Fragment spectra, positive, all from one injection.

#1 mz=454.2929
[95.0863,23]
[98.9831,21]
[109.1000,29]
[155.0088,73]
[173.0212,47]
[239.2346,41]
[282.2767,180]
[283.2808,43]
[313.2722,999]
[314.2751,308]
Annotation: The ion is C21H45NO7P+. Class: Glycerophospholipids. tR 396 s.
Peaks:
  m/z 155.0088 C3H8O5P+
  m/z 173.0212 C3H10O6P+
  m/z 239.2346 C16H31O+
  m/z 282.2767 C18H36NO+
  m/z 313.2722 C19H37O3+

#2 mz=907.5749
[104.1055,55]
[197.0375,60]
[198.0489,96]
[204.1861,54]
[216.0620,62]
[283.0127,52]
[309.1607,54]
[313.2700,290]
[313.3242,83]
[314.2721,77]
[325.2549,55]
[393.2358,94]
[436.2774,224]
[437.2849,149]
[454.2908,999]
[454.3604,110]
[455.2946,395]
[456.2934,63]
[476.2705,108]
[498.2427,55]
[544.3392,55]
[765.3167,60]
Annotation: Best ion formula, uncertain: C42H89N2O14P2+. tR 396 s.
Peaks:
  m/z 104.1055 C5H14NO+
  m/z 216.0620 C5H15NO6P+

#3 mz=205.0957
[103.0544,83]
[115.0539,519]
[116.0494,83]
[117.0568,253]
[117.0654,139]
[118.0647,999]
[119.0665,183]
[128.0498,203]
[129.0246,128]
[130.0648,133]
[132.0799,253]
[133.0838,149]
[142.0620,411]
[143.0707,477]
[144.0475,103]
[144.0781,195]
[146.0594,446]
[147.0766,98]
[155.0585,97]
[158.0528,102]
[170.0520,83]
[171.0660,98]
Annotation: Ion C11H13N2O2+, likely [M+H]+ of C11H12N2O2; structure open. tR 83 s.
Peaks:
  m/z 103.0544 C8H7+
  m/z 115.0539 C9H7+ (loss of C2H6N2O2)
  m/z 116.0494 C8H6N+ (loss of C3H7NO2)
  m/z 117.0568 C8H7N+•
  m/z 117.0654 C4H9N2O2+ (loss of C7H4)
  m/z 118.0647 C8H8N+ (loss of C3H5NO2)
  m/z 128.0498 C9H6N+ (loss of C2H7NO2)
  m/z 130.0648 C9H8N+ (loss of C2H5NO2)
  m/z 132.0799 C9H10N+ (loss of C2H3NO2)
  m/z 146.0594 C9H8NO+ (loss of C2H5NO)
Possible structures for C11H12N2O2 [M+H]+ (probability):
  Tryptophan, NC(Cc1c[nH]c2ccccc12)C(=O)O 0.30
  something else 0.70

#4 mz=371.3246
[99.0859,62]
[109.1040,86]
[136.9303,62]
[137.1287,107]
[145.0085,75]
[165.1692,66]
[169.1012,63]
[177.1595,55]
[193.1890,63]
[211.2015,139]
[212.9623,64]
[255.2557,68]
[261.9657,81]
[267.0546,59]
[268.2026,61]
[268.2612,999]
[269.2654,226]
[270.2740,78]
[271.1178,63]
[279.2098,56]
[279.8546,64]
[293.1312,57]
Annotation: The ion is C21H43N2O3+. tR 366 s.
Peaks:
  m/z 169.1012 C13H13+
  m/z 177.1595 C8H21N2O2+
  m/z 268.2612 C17H34NO+

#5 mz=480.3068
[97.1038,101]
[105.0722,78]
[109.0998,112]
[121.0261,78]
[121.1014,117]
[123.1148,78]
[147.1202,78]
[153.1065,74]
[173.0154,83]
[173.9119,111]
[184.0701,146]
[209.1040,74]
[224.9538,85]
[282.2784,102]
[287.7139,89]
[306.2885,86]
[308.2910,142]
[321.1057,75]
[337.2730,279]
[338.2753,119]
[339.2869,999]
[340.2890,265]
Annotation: The ion is C23H47NO7P+. tR 384 s.
Peaks:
  m/z 109.0998 C8H13+
  m/z 121.1014 C9H13+
  m/z 282.2784 C18H36NO+
  m/z 337.2730 C21H37O3+
  m/z 339.2869 C21H39O3+

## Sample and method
Organism: Homo sapiens
MS platform: maXis
Study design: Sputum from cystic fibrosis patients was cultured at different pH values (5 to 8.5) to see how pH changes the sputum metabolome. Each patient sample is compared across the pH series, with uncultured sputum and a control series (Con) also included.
Material: cystic fibrosis sputum
Treatment: culture in medium at set pH
Dose: pH 7
Clinical group: cystic fibrosis
Project: WinCF pH Experiment Dec 2015
Repository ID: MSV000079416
